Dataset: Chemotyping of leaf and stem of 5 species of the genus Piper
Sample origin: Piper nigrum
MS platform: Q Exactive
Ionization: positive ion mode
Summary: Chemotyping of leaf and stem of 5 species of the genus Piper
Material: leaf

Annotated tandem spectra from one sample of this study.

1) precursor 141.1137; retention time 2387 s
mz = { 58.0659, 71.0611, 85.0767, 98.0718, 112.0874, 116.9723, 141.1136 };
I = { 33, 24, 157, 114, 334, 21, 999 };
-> [M+H]+, C6H12N4, C1N2CN3CN1CN(C2)C3, Methenamine [level 2].
Peaks: 58.0659 = C3H8N+ (C3H5N3 lost) | 71.0611 = C3H7N2+ (C3H6N2 lost) | 85.0767 = C4H9N2+ (C2H4N2 lost) | 98.0718 = C4H8N3+ (C2H5N lost) | 112.0874 = C5H10N3+ (CH3N lost) | 141.1136 = C6H13N4+ precursor

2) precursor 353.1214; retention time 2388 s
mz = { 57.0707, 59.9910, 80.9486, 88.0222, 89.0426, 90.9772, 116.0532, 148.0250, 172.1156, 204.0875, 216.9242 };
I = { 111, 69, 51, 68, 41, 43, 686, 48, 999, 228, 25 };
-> Unknown.

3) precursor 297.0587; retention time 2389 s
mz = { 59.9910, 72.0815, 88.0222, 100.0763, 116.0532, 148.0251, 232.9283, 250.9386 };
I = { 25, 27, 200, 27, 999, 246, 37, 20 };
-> Neutral formula C10H20N2S4 ([M+H]+); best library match Disulfiram, SMILES CCN(CC)C(=S)SSC(=S)N(CC)CC. Stereochemistry is not determined.

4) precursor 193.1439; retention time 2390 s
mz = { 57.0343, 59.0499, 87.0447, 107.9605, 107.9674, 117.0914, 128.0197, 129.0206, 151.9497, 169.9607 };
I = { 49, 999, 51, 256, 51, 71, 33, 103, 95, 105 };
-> C9H21O4+; most likely C9H20O4 as [M+H]+. No structure assigned. Confidence 0.95.
Chance of each structure for C9H20O4 [M+H]+: 2-[2-(2-hydroxypropoxy)propoxy]propan-1-ol, CC(O)COC(C)COC(C)CO: 19% | 3-[3-(3-hydroxypropoxy)propoxy]propan-1-ol, OCCCOCCCOCCCO: 5% | 1-[2-(2-hydroxypropoxy)propoxy]propan-2-ol, CC(O)COCC(C)OCC(C)O: 3% | none of these: 73%
Peaks: 57.0343 = C3H5O+ | 59.0499 = C3H7O+ | 87.0447 = C4H7O2+ | 117.0914 = C6H13O2+ (C3H8O2 lost)

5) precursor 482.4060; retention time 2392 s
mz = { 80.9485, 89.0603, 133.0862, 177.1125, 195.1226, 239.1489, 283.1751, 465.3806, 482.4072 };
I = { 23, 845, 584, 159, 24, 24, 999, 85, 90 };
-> C25H56NO7+; most likely C25H52O7 as [M+NH4]+. No structure assigned. Confidence 0.92.
Chance of each structure for C25H52O7 [M+NH4]+: CCCCCCCCCCCCCOCCOCCOCCOCCOCCOCCO: 28% | CCCCCCCCCCCC(C)OCCOCCOCCOCCOCCOCCO (in silico): 6% | none of these: 66%
Peaks: 283.1751 = C12H27O7+ | 465.3806 = C25H53O7+ (NH3 lost) | 482.4072 = C25H56NO7+ precursor

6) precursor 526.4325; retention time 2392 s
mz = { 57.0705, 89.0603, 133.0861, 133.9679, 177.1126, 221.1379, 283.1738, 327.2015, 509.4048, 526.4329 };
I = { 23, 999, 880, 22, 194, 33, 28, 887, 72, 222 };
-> C27H60NO8+; most likely C27H56O8 as [M+NH4]+. No structure assigned. Confidence 0.98.
Chance of each structure for C27H56O8 [M+NH4]+: CCCCCCCCCCCCCOCCOCCOCCOCCOCCOCCOCCO: 19% | CCCCCCCCCCCC(C)OCCOCCOCCOCCOCCOCCOCCO (in silico): 10% | none of these: 71%
Peaks: 327.2015 = C14H31O8+ | 509.4048 = C27H57O8+ (NH3 lost) | 526.4329 = C27H60NO8+ precursor

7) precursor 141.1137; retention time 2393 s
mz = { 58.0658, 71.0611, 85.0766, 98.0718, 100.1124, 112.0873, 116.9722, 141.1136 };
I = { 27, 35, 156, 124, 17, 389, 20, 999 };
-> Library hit: Methenamine; C6H12N4; [M+H]+; C1N2CN3CN1CN(C2)C3.
Peaks: 58.0658 = C3H8N+ (C3H5N3 lost) | 71.0611 = C3H7N2+ (C3H6N2 lost) | 85.0766 = C4H9N2+ (C2H4N2 lost) | 98.0718 = C4H8N3+ (C2H5N lost) | 112.0873 = C5H10N3+ (CH3N lost) | 141.1136 = C6H13N4+ precursor

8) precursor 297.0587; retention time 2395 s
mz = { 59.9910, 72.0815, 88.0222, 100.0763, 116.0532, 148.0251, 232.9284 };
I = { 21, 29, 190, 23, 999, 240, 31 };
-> Neutral formula C10H20N2S4 ([M+H]+); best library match Disulfiram, SMILES CCN(CC)C(=S)SSC(=S)N(CC)CC.

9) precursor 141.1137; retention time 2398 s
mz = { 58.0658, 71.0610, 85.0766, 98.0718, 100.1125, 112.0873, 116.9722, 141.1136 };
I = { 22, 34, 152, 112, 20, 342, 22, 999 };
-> Putatively Methenamine (C6H12N4, [M+H]+): C1N2CN3CN1CN(C2)C3.
Peaks: 58.0658 = C3H8N+ (C3H5N3 lost) | 71.0610 = C3H7N2+ (C3H6N2 lost) | 85.0766 = C4H9N2+ (C2H4N2 lost) | 98.0718 = C4H8N3+ (C2H5N lost) | 112.0873 = C5H10N3+ (CH3N lost) | 141.1136 = C6H13N4+ precursor

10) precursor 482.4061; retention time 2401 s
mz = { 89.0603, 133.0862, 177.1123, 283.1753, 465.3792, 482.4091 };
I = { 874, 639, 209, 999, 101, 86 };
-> C25H56NO7+; most likely C25H52O7 as [M+NH4]+. No structure assigned. Confidence 0.92.
Chance of each structure for C25H52O7 [M+NH4]+: CCCCCCCCCCCCCOCCOCCOCCOCCOCCOCCO: 28% | CCCCCCCCCCCC(C)OCCOCCOCCOCCOCCOCCO (in silico): 6% | none of these: 66%
Peaks: 283.1753 = C12H27O7+ | 465.3792 = C25H53O7+ (NH3 lost) | 482.4091 = C25H56NO7+ precursor

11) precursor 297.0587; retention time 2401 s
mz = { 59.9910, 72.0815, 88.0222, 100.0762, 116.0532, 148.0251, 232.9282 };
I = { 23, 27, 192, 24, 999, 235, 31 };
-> Level 2: Disulfiram | C10H20N2S4 | [M+H]+ | CCN(CC)C(=S)SSC(=S)N(CC)CC

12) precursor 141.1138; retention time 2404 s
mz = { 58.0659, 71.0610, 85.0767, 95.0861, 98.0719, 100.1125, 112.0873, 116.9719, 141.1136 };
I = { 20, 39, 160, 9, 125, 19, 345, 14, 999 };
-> Putatively Methenamine (C6H12N4, [M+H]+): C1N2CN3CN1CN(C2)C3.
Peaks: 58.0659 = C3H8N+ (C3H5N3 lost) | 71.0610 = C3H7N2+ (C3H6N2 lost) | 85.0767 = C4H9N2+ (C2H4N2 lost) | 98.0719 = C4H8N3+ (C2H5N lost) | 112.0873 = C5H10N3+ (CH3N lost) | 141.1136 = C6H13N4+ precursor

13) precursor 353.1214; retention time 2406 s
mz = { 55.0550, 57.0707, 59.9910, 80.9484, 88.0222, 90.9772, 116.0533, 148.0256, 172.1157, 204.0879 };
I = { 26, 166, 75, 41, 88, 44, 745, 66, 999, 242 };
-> No confident match or formula.

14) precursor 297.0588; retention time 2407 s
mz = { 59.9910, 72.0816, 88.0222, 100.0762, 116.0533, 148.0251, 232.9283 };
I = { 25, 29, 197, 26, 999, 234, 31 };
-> [M+H]+ of Disulfiram (C10H20N2S4); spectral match. CCN(CC)C(=S)SSC(=S)N(CC)CC A positional isomer or stereoisomer could give the same spectrum.

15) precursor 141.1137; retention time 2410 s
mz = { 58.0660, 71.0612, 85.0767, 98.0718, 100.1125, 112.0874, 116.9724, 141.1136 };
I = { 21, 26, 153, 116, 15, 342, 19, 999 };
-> Methenamine, C6H12N4, [M+H]+, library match (level 2). SMILES C1N2CN3CN1CN(C2)C3 A positional isomer or stereoisomer could give the same spectrum.
Peaks: 58.0660 = C3H8N+ (C3H5N3 lost) | 71.0612 = C3H7N2+ (C3H6N2 lost) | 85.0767 = C4H9N2+ (C2H4N2 lost) | 98.0718 = C4H8N3+ (C2H5N lost) | 112.0874 = C5H10N3+ (CH3N lost) | 141.1136 = C6H13N4+ precursor

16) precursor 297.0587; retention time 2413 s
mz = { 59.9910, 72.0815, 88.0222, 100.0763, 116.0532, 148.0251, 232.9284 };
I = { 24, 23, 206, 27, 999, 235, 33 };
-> Neutral formula C10H20N2S4 ([M+H]+); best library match Disulfiram, SMILES CCN(CC)C(=S)SSC(=S)N(CC)CC.

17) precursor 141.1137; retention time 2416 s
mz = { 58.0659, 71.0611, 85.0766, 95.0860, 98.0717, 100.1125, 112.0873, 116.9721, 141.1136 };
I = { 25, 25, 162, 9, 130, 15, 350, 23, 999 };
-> Neutral formula C6H12N4 ([M+H]+); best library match Methenamine, SMILES C1N2CN3CN1CN(C2)C3.
Peaks: 58.0659 = C3H8N+ (C3H5N3 lost) | 71.0611 = C3H7N2+ (C3H6N2 lost) | 85.0766 = C4H9N2+ (C2H4N2 lost) | 98.0717 = C4H8N3+ (C2H5N lost) | 112.0873 = C5H10N3+ (CH3N lost) | 141.1136 = C6H13N4+ precursor

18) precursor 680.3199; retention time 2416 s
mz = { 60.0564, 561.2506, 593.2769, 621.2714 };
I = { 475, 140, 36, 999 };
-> No confident match or formula.
